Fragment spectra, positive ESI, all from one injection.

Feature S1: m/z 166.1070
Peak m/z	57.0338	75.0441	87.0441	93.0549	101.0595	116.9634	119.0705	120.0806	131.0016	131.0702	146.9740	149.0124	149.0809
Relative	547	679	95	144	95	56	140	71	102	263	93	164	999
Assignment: Ion formula C6H16NO4+; adduct and structure open. Retention 80 s.
Assigned peaks: 57.0338: C3H5O+ | 75.0441: C3H7O2+ | 87.0441: C4H7O2+ | 93.0549: C3H9O3+ | 101.0595: C5H9O2+ | 119.0705: C5H11O3+ | 131.0702: C6H11O3+ | 149.0809: C6H13O4+

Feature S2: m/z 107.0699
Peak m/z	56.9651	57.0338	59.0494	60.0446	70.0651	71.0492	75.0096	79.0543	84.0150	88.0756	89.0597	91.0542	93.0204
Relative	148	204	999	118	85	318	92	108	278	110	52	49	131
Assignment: Ion C4H11O3+, likely [M+H]+ of C4H10O3; structure open. Retention 81 s.
Possible structures for C4H10O3 [M+H]+ (probability): 44% 1-Deoxy-threitol, CC(O)C(O)CO | 7% 1,2,4-Butanetriol, OCCC(O)CO | 3% 2-(hydroxymethyl)propane-1,3-diol, OCC(CO)CO | 46% something else
Assigned peaks: 57.0338: C3H5O+ | 59.0494: C3H7O+ | 71.0492: C4H7O+ | 89.0597: C4H9O2+

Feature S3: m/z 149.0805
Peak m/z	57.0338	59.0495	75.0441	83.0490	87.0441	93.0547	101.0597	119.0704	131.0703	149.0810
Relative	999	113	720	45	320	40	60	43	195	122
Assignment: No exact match. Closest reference: Ethylene glycol diglycidyl ether, C(COCC1CO1)OCC1CO1 ([M+H]+ 175.0965), shifted by -26.0157 (-C2H2). So [M+H]+ of C6H12O4. Reads as C2H2 fewer. Treat the relationship as a lead only. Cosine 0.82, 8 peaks. Retention 90 s.
Assigned peaks: 57.0338: C3H5O+ | 59.0495: C3H7O+ | 75.0441: C3H7O2+ | 83.0490: C5H7O+ | 87.0441: C4H7O2+ | 93.0547: C3H9O3+ | 101.0597: C5H9O2+ | 119.0704: C5H11O3+ | 131.0703: C6H11O3+ | 149.0810: C6H13O4+ (precursor)

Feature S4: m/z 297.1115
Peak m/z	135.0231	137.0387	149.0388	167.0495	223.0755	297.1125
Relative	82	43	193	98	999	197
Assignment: The ion is best explained as C18H17O4+. Retention 96 s.
Assigned peaks: 167.0495: C12H7O+ | 223.0755: C15H11O2+ | 297.1125: C18H17O4+ (precursor)

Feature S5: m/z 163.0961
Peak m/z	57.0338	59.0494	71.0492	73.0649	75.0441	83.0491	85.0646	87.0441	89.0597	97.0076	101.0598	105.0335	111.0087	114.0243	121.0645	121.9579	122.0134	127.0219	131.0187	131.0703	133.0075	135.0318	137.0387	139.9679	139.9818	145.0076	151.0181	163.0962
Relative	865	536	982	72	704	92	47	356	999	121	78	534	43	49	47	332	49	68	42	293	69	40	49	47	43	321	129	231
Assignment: Ion C7H15O4+, likely [M+H]+ of C7H14O4; structure open. Retention 100 s.
Assigned peaks: 57.0338: C3H5O+ | 59.0494: C3H7O+ | 71.0492: C4H7O+ | 73.0649: C4H9O+ | 75.0441: C3H7O2+ | 83.0491: C5H7O+ | 85.0646: C5H9O+ | 87.0441: C4H7O2+ | 89.0597: C4H9O2+ | 101.0598: C5H9O2+ | 131.0703: C6H11O3+ | 163.0962: C7H15O4+ (precursor)

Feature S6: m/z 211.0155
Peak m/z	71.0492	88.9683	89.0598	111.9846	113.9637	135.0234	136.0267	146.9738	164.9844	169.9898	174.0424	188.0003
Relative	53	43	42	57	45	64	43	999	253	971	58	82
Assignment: No confident match or formula. Retention 110 s.

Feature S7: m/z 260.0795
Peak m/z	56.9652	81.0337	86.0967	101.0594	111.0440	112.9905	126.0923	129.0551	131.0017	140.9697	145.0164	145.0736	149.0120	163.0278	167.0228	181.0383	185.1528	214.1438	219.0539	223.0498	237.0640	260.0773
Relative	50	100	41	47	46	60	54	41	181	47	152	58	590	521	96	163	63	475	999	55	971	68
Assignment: No annotation. Retention 113 s.

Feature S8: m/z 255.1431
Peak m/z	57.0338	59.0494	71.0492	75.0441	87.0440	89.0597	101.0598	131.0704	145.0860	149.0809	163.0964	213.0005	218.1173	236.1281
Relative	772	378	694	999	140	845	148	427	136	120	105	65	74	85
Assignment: Ion C10H23O7+, likely [M+H]+ of C10H22O7; structure open. Retention 134 s.
Possible structures for C10H22O7 [M+H]+ (probability): 33% COCC(O)COCC(O)COCC(O)CO | 3% COC(COC(CO)CO)COC(CO)CO | 64% something else
Assigned peaks: 57.0338: C3H5O+ | 59.0494: C3H7O+ | 71.0492: C4H7O+ | 75.0441: C3H7O2+ | 87.0440: C4H7O2+ | 89.0597: C4H9O2+ | 101.0598: C5H9O2+ | 131.0704: C6H11O3+ | 145.0860: C7H13O3+ | 149.0809: C6H13O4+ | 163.0964: C7H15O4+

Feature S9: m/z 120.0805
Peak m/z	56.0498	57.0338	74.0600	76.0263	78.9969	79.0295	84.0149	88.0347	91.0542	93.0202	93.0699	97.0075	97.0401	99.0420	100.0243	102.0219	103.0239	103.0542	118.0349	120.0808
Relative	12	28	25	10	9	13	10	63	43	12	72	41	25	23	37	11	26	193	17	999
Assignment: Ion formula C8H10N+; adduct and structure open. Retention 136 s.
Assigned peaks: 56.0498: C3H6N+ | 91.0542: C7H7+ | 93.0699: C7H9+ | 103.0542: C8H7+ | 120.0808: C8H10N+ (precursor)

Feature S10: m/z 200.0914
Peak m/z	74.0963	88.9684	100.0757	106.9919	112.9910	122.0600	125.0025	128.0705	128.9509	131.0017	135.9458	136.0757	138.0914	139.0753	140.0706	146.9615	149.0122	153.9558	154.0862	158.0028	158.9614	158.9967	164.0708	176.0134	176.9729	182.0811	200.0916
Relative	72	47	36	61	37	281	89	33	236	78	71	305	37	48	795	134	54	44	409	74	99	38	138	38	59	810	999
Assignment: Ion formula C9H14NO4+; adduct and structure open. Retention 138 s.
Assigned peaks: 100.0757: C5H10NO+ | 122.0600: C7H8NO+ | 128.0705: C6H10NO2+ | 136.0757: C8H10NO+ | 138.0914: C8H12NO+ | 139.0753: C8H11O2+ | 140.0706: C7H10NO2+ | 154.0862: C8H12NO2+ | 164.0708: C9H10NO2+ | 182.0811: C9H12NO3+ | 200.0916: C9H14NO4+ (precursor)

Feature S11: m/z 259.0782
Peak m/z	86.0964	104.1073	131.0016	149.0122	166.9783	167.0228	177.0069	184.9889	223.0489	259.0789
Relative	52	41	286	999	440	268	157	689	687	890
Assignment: No confident match or formula. Retention 139 s.

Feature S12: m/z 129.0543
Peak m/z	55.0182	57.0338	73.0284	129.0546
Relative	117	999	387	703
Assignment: Ion formula C6H9O3+; adduct and structure open. Retention 142 s.
Assigned peaks: 55.0182: C3H3O+ | 57.0338: C3H5O+ | 73.0284: C3H5O2+ | 129.0546: C6H9O3+ (precursor)

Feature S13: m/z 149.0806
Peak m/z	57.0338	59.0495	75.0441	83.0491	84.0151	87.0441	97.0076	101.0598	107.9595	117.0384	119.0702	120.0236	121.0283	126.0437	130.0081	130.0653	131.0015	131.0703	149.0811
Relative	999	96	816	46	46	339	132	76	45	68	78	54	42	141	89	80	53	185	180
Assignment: Ion formula C6H13O4+; adduct and structure open. Retention 145 s.
Assigned peaks: 57.0338: C3H5O+ | 59.0495: C3H7O+ | 75.0441: C3H7O2+ | 83.0491: C5H7O+ | 87.0441: C4H7O2+ | 101.0598: C5H9O2+ | 119.0702: C5H11O3+ | 131.0703: C6H11O3+ | 149.0811: C6H13O4+ (precursor)

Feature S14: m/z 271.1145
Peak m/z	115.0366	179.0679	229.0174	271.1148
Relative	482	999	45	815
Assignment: Ion C11H20NaO6+, likely [M+Na]+ of C11H20O6; structure open. Retention 158 s.
Assigned peaks: 115.0366: C3H8NaO3+ | 179.0679: C8H12NaO3+ | 271.1148: C11H20NaO6+ (precursor)

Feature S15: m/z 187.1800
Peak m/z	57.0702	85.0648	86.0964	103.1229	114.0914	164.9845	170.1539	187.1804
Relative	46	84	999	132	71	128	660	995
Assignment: Ion C10H23N2O+, likely [M+H]+ of C10H22N2O; structure open. Retention 162 s.
Assigned peaks: 57.0702: C4H9+ | 85.0648: C5H9O+ | 86.0964: C5H12N+ | 103.1229: C5H15N2+ | 114.0914: C6H12NO+ | 170.1539: C10H20NO+ | 187.1804: C10H23N2O+ (precursor)

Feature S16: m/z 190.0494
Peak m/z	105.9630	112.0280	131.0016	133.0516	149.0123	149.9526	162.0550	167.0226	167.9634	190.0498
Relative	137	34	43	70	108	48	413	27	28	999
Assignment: Ion C10H8NO3+, likely [M+H]+ of C10H7NO3; structure open. Retention 166 s.
Possible structures for C10H7NO3 [M+H]+ (probability): 30% Kynurenic acid, O=C(O)c1cc(=O)c2ccccc2[nH]1 | 7% 8-hydroxy-2-quinolinecarboxylic acid, O=C(O)c1ccc2cccc(O)c2n1 | 63% something else
Assigned peaks: 133.0516: C8H7NO+• | 162.0550: C9H8NO2+ | 190.0498: C10H8NO3+ (precursor)

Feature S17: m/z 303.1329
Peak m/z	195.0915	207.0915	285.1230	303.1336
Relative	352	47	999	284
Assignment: Ion formula C16H19N2O4+; adduct and structure open. Retention 172 s.
Possible structures for C16H18N2O4 [M+H]+ (probability): 39% Aspergillspin B, OCC(O)C(O)CC(O)c1nccc2c1[nH]c1ccccc12 | 61% something else
Assigned peaks: 195.0915: C13H11N2+ | 207.0915: C14H11N2+ | 285.1230: C16H17N2O3+ | 303.1336: C16H19N2O4+ (precursor)

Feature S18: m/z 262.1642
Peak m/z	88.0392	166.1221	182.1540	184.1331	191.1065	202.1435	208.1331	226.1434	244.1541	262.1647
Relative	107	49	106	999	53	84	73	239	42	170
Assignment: Ion formula C12H24NO5+; adduct and structure open. Retention 173 s.
Assigned peaks: 88.0392: C3H6NO2+ | 166.1221: C10H16NO+ | 182.1540: C11H20NO+ | 184.1331: C10H18NO2+ | 191.1065: C12H15O2+ | 202.1435: C10H20NO3+ | 208.1331: C12H18NO2+ | 226.1434: C12H20NO3+ | 244.1541: C12H22NO4+ | 262.1647: C12H24NO5+ (precursor)

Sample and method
Organism or sample type: Loxodonta africana
Acquired on: Q Exactive
Method: LC-MS/MS, Q Exactive, DDA
Extract: 50% methanol
Material: feces
Data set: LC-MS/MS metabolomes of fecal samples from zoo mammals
